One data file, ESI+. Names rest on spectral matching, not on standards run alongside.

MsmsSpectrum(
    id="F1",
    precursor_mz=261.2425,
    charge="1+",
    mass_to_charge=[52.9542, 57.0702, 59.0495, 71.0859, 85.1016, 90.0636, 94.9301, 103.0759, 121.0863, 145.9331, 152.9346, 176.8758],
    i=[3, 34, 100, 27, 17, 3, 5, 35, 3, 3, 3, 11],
    ann=["", "C4H9+", "C3H7O+", "C5H11+ (loss of C10H22O3)", "C6H13+ (loss of C9H20O3)", "", "", "C5H11O2+ (loss of C10H22O)", "", "", "", ""]
)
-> Ion C15H33O3+, likely [M+H]+ of C15H32O3; structure open. Likely class: Organooxygen compounds. (p = 0.96). Retention time: 7.1 min. CE 35.
Candidates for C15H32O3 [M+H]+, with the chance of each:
  1-[2-(2-methoxyethoxy)ethoxy]decane, CCCCCCCCCCOCCOCCOC: 45%
  other: 55%

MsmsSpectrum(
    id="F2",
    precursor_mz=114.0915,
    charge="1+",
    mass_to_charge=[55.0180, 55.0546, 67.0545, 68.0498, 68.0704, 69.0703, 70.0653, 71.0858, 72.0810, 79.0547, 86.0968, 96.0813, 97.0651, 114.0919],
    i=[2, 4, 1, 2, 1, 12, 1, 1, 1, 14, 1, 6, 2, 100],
    ann=["C3H3O+ (loss of C3H9N)", "C4H7+ (loss of C2H5NO)", "C5H7+ (loss of CH5NO)", "C4H6N+ (loss of C2H6O)", "", "C5H9+ (loss of CH3NO)", "C4H8N+ (loss of C2H4O)", "C5H11+ (loss of HNCO)", "C4H10N+ (loss of C2H2O)", "C6H7+ (loss of H2O + NH3)", "C5H12N+ (loss of CO)", "C6H10N+ (loss of H2O)", "C6H9O+ (loss of NH3)", "C6H12NO+ (precursor)"]
)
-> The ion is C6H12NO+. (p = 1.00). Retention time: 7.3 min. CE 35.

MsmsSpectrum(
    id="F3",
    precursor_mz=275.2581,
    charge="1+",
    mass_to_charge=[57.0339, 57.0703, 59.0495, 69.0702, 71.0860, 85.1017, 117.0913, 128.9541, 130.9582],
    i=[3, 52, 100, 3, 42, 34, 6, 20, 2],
    ann=["", "C4H9+", "C3H7O+", "", "C5H11+", "C6H13+ (loss of C10H22O3)", "C6H13O2+ (loss of C10H22O)", "", ""]
)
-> Ion C16H35O3+, likely [M+H]+ of C16H34O3; structure open. (p = 0.98). Retention time: 7.4 min. CE 35.
Candidates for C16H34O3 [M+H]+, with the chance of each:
  1-(1-decoxypropan-2-yloxy)propan-2-ol, CCCCCCCCCCOCC(C)OCC(C)O: 11%
  CC(C)CCCC(C)CCOCC(C)OCC(C)O (in silico): 8%
  other: 81%

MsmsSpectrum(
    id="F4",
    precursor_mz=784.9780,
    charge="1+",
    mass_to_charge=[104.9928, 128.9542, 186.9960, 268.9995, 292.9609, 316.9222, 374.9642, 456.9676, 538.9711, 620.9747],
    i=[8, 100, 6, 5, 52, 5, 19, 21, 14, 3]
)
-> Unassigned. Retention time: 7.3 min. CE 35.

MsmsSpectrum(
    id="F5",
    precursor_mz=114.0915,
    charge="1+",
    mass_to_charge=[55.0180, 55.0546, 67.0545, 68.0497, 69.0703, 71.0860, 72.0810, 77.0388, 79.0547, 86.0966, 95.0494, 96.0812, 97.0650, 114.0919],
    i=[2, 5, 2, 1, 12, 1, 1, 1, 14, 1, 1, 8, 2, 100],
    ann=["C3H3O+ (loss of C3H9N)", "C4H7+ (loss of C2H5NO)", "C5H7+ (loss of CH5NO)", "C4H6N+ (loss of C2H6O)", "C5H9+ (loss of CH3NO)", "C5H11+ (loss of HNCO)", "C4H10N+ (loss of C2H2O)", "", "C6H7+ (loss of H2O + NH3)", "C5H12N+ (loss of CO)", "", "C6H10N+ (loss of H2O)", "C6H9O+ (loss of NH3)", "C6H12NO+ (precursor)"]
)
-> The ion is C6H12NO+. (p = 1.00). Retention time: 7.2 min. CE 35.

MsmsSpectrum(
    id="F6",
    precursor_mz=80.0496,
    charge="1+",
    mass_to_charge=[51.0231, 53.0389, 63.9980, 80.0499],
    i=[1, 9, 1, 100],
    ann=["C4H3+ (loss of CH3N)", "C4H5+ (loss of HCN)", "", "C5H6N+ (precursor)"]
)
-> The ion is C5H6N+. (p = 1.00). Retention time: 7.1 min. CE 35.

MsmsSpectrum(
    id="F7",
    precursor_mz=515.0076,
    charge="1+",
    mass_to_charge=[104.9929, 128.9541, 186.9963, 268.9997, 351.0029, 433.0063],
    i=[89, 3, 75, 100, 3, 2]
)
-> Unknown. Retention time: 7.3 min. CE 35.

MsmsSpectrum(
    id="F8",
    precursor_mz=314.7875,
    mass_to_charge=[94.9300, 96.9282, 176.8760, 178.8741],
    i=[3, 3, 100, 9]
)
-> Not annotated. Retention time: 7.1 min. CE 35.

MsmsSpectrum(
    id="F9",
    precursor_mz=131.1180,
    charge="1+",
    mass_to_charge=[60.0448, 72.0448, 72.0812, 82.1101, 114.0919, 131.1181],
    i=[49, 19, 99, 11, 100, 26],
    ann=["C2H6NO+ (loss of C4H9N)", "C3H6NO+ (loss of C3H9N)", "C4H10N+ (loss of C2H5NO)", "", "C6H12NO+ (loss of NH3)", "C6H15N2O+ (precursor)"]
)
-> Ion C6H15N2O+, likely [M+H]+ of C6H14N2O; structure open. Likely class: Carboxylic acids and derivatives. (p = 0.98). Retention time: 7.0 min. CE 35.

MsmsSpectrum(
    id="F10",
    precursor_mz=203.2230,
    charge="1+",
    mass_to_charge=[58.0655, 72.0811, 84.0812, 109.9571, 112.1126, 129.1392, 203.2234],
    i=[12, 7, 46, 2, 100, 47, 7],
    ann=["C3H8N+ (loss of C7H19N3)", "C4H10N+ (loss of C6H17N3)", "C5H10N+ (loss of C5H17N3)", "", "", "C7H17N2+ from *CCCCNCCCN", "C10H27N4+ (precursor)"]
)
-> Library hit: Spermine; C10H26N4; [M+H]+; NCCCNCCCCNCCCN. Class: Organic nitrogen compounds > Organonitrogen compounds. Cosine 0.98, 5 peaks. Retention time: 7.0 min. CE 35.

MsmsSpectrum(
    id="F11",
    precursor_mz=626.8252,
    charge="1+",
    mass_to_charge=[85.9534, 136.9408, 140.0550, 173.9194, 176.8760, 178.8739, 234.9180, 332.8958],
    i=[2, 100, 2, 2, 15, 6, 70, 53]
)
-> No confident match or formula. Retention time: 7.2 min. CE 35.

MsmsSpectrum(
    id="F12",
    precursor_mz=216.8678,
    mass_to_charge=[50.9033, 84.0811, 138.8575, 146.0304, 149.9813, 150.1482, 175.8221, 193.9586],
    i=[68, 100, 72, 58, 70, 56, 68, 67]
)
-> No confident match or formula. Retention time: 7.3 min. CE 35.

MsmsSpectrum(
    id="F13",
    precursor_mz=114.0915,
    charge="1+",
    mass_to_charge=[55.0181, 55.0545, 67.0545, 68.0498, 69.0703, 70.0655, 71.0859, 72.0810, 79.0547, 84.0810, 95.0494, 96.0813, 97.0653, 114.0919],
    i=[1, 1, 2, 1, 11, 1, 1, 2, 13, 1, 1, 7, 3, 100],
    ann=["C3H3O+ (loss of C3H9N)", "C4H7+ (loss of C2H5NO)", "C5H7+ (loss of CH5NO)", "C4H6N+ (loss of C2H6O)", "C5H9+ (loss of CH3NO)", "C4H8N+ (loss of C2H4O)", "C5H11+ (loss of HNCO)", "C4H10N+ (loss of C2H2O)", "C6H7+ (loss of H2O + NH3)", "C5H10N+ (loss of CH2O)", "", "C6H10N+ (loss of H2O)", "C6H9O+ (loss of NH3)", "C6H12NO+ (precursor)"]
)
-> The ion is C6H12NO+. (p = 1.00). Retention time: 7.1 min. CE 35.

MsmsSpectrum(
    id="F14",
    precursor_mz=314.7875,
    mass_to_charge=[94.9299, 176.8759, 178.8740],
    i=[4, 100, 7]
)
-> No confident match or formula. Retention time: 7.2 min. CE 35.

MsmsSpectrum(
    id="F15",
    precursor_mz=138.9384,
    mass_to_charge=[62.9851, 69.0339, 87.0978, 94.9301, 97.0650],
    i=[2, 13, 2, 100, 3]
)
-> Unknown. Retention time: 7.1 min. CE 35.

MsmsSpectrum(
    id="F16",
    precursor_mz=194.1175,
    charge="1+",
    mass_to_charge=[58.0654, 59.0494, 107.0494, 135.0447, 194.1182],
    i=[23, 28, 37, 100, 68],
    ann=["C3H8N+ (loss of C8H8O2)", "C3H7O+ (loss of C8H9NO)", "C7H7O+ (loss of C4H9NO)", "C8H7O2+ (loss of C3H9N)", "C11H16NO2+ (precursor)"]
)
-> The ion is C11H16NO2+. (p = 1.00). Retention time: 7.1 min. CE 35.
Candidates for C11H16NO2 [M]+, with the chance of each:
  (4-carboxyphenyl)methyl-trimethylazanium, C[N+](C)(C)Cc1ccc(C(=O)O)cc1: 33%
  other: 67%

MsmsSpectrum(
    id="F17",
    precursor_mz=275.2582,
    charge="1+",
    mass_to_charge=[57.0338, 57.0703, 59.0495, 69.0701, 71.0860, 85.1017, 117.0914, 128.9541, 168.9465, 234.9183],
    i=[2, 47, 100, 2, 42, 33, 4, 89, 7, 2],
    ann=["", "C4H9+", "C3H7O+", "", "C5H11+", "C6H13+ (loss of C10H22O3)", "C6H13O2+ (loss of C10H22O)", "", "", ""]
)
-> Ion C16H35O3+, likely [M+H]+ of C16H34O3; structure open. (p = 0.95). Retention time: 7.3 min. CE 35.
Candidates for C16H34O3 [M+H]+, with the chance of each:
  1-(1-decoxypropan-2-yloxy)propan-2-ol, CCCCCCCCCCOCC(C)OCC(C)O: 11%
  CC(C)CCCC(C)CCOCC(C)OCC(C)O (in silico): 8%
  other: 81%

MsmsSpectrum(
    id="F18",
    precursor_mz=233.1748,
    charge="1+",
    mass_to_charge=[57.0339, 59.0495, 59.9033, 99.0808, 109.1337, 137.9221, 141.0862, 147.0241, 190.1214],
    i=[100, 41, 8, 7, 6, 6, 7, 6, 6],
    ann=["C3H5O+ (loss of C9H20O3)", "C3H7O+ (loss of C9H18O3)", "", "C6H11O+ (loss of C6H14O3)", "", "", "", "", ""]
)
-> The ion is C12H25O4+. (p = 0.99). Retention time: 7.2 min. CE 35.
Candidates, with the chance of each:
  C=CCOCC(C)OCC(C)OCC(C)O as [M+H]+: 15%
  Tetrapropylene glycol, CC(O)COC(C)COC(C)COC(C)CO as [M+H-H2O]+: 5%
  other: 80%

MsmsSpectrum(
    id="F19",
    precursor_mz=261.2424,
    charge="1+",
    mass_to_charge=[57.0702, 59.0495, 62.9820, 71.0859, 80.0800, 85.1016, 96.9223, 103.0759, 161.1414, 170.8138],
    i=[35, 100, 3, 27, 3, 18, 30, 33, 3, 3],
    ann=["C4H9+", "C3H7O+", "", "C5H11+ (loss of C10H22O3)", "", "C6H13+ (loss of C9H20O3)", "", "C5H11O2+ (loss of C10H22O)", "", ""]
)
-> Ion C15H33O3+, likely [M+H]+ of C15H32O3; structure open. Likely class: Organooxygen compounds. (p = 0.95). Retention time: 7.3 min. CE 35.
Candidates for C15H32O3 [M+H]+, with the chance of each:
  1-[2-(2-methoxyethoxy)ethoxy]decane, CCCCCCCCCCOCCOCCOC: 45%
  other: 55%

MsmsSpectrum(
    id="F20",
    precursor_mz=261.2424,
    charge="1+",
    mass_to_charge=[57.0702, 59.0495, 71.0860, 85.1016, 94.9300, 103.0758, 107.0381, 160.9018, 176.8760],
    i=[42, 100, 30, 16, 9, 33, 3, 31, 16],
    ann=["C4H9+", "C3H7O+", "C5H11+ (loss of C10H22O3)", "C6H13+ (loss of C9H20O3)", "", "C5H11O2+ (loss of C10H22O)", "", "", ""]
)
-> Ion C15H33O3+, likely [M+H]+ of C15H32O3; structure open. Likely class: Organooxygen compounds. (p = 0.95). Retention time: 7.2 min. CE 35.
Candidates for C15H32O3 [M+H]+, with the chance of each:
  1-[2-(2-methoxyethoxy)ethoxy]decane, CCCCCCCCCCOCCOCCOC: 45%
  other: 55%

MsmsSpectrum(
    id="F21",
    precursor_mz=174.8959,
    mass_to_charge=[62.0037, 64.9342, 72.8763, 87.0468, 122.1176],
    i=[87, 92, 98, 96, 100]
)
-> Unknown. Retention time: 7.0 min. CE 35.

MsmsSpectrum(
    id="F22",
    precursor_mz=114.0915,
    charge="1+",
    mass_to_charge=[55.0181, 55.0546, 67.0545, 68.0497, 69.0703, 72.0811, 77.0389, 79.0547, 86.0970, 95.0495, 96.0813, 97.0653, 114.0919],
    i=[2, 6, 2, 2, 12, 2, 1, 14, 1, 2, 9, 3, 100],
    ann=["C3H3O+ (loss of C3H9N)", "C4H7+ (loss of C2H5NO)", "C5H7+ (loss of CH5NO)", "C4H6N+ (loss of C2H6O)", "C5H9+ (loss of CH3NO)", "C4H10N+ (loss of C2H2O)", "", "C6H7+ (loss of H2O + NH3)", "C5H12N+ (loss of CO)", "", "C6H10N+ (loss of H2O)", "C6H9O+ (loss of NH3)", "C6H12NO+ (precursor)"]
)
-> The ion is C6H12NO+. (p = 1.00). Retention time: 7.2 min. CE 35.

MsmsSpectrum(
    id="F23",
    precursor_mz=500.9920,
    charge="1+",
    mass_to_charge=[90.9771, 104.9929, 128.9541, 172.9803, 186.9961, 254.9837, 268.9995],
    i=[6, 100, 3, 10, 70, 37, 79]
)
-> Unknown. Retention time: 7.3 min. CE 35.

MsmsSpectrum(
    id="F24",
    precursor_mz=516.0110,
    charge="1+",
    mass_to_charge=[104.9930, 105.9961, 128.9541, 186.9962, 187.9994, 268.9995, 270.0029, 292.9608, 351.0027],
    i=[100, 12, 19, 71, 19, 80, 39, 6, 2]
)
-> No confident match or formula. Retention time: 7.3 min. CE 35.

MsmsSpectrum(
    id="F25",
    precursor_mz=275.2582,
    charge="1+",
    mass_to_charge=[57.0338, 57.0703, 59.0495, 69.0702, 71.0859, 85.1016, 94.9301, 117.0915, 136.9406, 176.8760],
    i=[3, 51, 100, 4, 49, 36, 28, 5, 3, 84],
    ann=["", "C4H9+", "C3H7O+", "C5H9+", "C5H11+", "C6H13+ (loss of C10H22O3)", "", "C6H13O2+ (loss of C10H22O)", "", ""]
)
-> Ion C16H35O3+, likely [M+H]+ of C16H34O3; structure open. (p = 0.99). Retention time: 7.1 min. CE 35.
Candidates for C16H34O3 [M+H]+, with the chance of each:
  1-(1-decoxypropan-2-yloxy)propan-2-ol, CCCCCCCCCCOCC(C)OCC(C)O: 17%
  2-(2-decoxypropoxy)propan-1-ol, CCCCCCCCCCOC(C)COC(C)CO: 4%
  other: 79%

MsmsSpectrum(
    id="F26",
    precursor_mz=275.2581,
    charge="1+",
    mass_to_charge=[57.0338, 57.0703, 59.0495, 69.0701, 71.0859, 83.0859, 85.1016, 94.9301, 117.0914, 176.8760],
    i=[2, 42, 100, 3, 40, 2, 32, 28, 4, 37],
    ann=["", "C4H9+", "C3H7O+", "", "C5H11+", "", "C6H13+ (loss of C10H22O3)", "", "", ""]
)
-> Ion C16H35O3+, likely [M+H]+ of C16H34O3; structure open. (p = 0.99). Retention time: 7.2 min. CE 35.
Candidates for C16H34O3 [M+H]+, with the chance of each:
  1-(1-decoxypropan-2-yloxy)propan-2-ol, CCCCCCCCCCOCC(C)OCC(C)O: 17%
  2-(2-decoxypropoxy)propan-1-ol, CCCCCCCCCCOC(C)COC(C)CO: 4%
  other: 79%

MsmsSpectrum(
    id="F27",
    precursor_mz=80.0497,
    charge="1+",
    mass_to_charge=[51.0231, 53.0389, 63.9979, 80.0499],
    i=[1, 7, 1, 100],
    ann=["C4H3+ (loss of CH3N)", "C4H5+ (loss of HCN)", "", "C5H6N+ (precursor)"]
)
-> The ion is C5H6N+. (p = 1.00). Retention time: 7.0 min. CE 35.

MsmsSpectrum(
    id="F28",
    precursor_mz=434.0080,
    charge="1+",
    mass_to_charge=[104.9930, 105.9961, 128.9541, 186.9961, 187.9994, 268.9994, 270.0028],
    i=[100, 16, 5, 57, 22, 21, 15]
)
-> Not annotated. Retention time: 7.3 min. CE 35.

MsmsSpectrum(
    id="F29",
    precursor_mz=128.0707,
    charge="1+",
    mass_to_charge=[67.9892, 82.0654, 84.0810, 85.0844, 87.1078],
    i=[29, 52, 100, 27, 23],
    ann=["C3O2+•", "C5H8N+ (loss of CH2O2)", "C5H10N+ (loss of CO2)", "", ""]
)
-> The ion is C6H10NO2+. Possibly formed in the source. (p = 1.00). Retention time: 7.1 min. CE 35.

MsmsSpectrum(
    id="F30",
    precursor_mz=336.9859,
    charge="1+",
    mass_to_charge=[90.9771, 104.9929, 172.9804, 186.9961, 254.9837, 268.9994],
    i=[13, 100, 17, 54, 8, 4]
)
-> Unassigned. Retention time: 7.3 min. CE 35.

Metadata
Sample origin: Vibrio cholerae
Acquired on: Thermo Fusion Orbitrap
Sample: strain: N16961 background; genotype: wild type; method: hilic pos; material: bacterial cells; sample source: Bacterial origin
Data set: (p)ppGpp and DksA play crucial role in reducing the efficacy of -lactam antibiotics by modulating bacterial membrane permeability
